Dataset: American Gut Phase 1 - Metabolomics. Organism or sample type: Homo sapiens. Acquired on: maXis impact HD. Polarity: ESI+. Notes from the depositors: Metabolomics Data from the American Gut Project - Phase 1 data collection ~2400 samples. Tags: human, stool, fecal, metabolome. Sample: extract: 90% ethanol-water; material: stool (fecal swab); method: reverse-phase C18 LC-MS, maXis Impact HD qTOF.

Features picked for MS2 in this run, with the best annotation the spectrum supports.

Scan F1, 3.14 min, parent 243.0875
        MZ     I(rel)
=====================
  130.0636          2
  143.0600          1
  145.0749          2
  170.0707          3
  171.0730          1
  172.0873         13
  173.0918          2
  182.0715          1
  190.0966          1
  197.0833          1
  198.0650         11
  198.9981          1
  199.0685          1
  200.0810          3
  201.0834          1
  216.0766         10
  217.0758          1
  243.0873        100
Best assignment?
Peaks explained: 216.0766 C11H10N3O2+, 198.0650 C11H8N3O+, 172.0873 C10H10N3+, 170.0707 C10H8N3+. lumichrome, C12H10N4O2, [M+H]+, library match (level 2). SMILES Cc1cc2nc3[nH]c(=O)[nH]c(=O)c3nc2cc1C

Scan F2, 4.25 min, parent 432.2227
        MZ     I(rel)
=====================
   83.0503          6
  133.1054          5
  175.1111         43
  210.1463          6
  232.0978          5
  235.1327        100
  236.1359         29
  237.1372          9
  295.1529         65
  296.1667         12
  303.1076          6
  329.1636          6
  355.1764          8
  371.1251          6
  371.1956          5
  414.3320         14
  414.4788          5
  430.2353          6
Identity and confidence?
Fragments: 355.1764 C18H27O7+, 295.1529 C16H23O5+, 235.1327 C14H19O3+, 175.1111 C12H15O+. C20H34NO9+; most likely C20H30O9 as [M+NH4]+. No structure assigned.
Chance of each structure for C20H30O9 [M+NH4]+: 13% C=C(CCOC(C)=O)CC1CC(OC(C)=O)C(OC(C)=O)C(CCOC(C)=O)O1; 3% CC(=O)OC(C)C(OC(C)=O)C(OC(C)=O)C(CCC1CCCC1=O)OC(C)=O (in silico); 84% none of these

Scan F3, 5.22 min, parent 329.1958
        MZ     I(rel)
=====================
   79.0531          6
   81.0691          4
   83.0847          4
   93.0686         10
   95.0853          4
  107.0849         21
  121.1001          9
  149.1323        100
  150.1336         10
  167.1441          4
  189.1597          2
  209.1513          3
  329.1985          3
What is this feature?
Fragments: 149.1323 C11H17+, 121.1001 C9H13+, 107.0849 C8H11+. C17H29O6+; most likely C17H28O6 as [M+H]+. No structure assigned. Likely class: Carboxylic acids and derivatives.

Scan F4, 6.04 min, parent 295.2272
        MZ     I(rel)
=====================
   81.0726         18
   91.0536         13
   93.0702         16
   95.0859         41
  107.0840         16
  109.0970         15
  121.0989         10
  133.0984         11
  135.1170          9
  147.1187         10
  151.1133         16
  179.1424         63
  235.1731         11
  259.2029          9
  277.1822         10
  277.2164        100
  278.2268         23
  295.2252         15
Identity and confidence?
Peaks explained: 277.2164 C18H29O2+, 179.1424 C12H19O+, 95.0859 C7H11+. The ion is C18H31O3+.

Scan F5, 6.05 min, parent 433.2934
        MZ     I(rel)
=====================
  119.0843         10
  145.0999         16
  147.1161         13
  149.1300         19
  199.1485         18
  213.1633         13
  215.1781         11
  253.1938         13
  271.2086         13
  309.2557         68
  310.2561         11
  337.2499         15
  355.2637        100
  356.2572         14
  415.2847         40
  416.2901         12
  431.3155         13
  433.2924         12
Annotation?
Main product ions: 415.2847 C26H39O4+, 355.2637 C24H35O2+, 309.2557 C23H33+. The ion is C26H41O5+.
Chance of each structure for C26H40O5 [M+H]+: 37% CC(=O)OC1CCC2(C)C(CCC3C2CC(=O)C2(C)C(C(C)CCC(=O)O)CCC32)C1; 63% none of these

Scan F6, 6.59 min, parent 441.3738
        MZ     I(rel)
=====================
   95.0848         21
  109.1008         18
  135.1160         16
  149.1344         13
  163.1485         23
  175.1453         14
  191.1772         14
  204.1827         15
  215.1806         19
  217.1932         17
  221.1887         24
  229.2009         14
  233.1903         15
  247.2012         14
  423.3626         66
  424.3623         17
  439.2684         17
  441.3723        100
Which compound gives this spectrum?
Fragments: 423.3626 C30H47O+, 221.1887 C15H25O+, 163.1485 C12H19+, 135.1160 C10H15+, 109.1008 C8H13+, 95.0848 C7H11+. The ion is C30H49O2+. Likely class: Prenol lipids.
Chance of each structure for C30H48O2 [M+H]+: 19% Soyaspongenol C, CC1(C)C=CC2(C)CCC3(C)C(=CCC4C5(C)CCC(O)C(C)(CO)C5CCC43C)C2C1; 81% none of these

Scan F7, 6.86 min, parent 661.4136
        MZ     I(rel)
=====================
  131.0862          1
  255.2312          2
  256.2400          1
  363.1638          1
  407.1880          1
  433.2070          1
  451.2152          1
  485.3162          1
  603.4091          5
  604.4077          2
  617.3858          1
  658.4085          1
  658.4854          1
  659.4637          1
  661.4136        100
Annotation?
Fragment formulas: 255.2312 C16H31O2+, 131.0862 C10H11+. C32H62NaO12+; most likely C32H62O12 as [M+Na]+. No structure assigned.
Chance of each structure for C32H62O12 [M+Na]+: 23% CCCCCCCCCCCCCC(=O)OCCOCCOCCOCCOCCOCCOCCOCCOCC(=O)O (in silico); 77% none of these

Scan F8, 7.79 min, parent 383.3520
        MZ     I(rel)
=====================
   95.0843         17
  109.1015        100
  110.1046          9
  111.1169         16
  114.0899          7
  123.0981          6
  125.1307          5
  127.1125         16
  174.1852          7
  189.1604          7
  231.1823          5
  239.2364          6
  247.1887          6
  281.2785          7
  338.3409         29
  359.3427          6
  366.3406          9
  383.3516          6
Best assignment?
Assigned ions: 127.1125 C8H15O+, 111.1169 C8H15+, 109.1015 C8H13+. The ion is C24H47O3+.
